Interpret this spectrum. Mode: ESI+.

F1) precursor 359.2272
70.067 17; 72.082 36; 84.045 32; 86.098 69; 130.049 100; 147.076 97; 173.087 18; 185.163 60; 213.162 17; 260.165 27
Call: Composition C16H31N4O5+; not identified further. This ion alone may not settle the call. Elutes at 1.8 min.
Fragment ions: m/z 260.165 C14H20N4O+• | m/z 147.076 C5H11N2O3+ | m/z 84.045 C4H6NO+ | m/z 72.082 C4H10N+

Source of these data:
Source given for the study: vinegar
Instrument: Agilent 5977B,  TripleTOF5600
This injection: material: commercial vinegar
Study: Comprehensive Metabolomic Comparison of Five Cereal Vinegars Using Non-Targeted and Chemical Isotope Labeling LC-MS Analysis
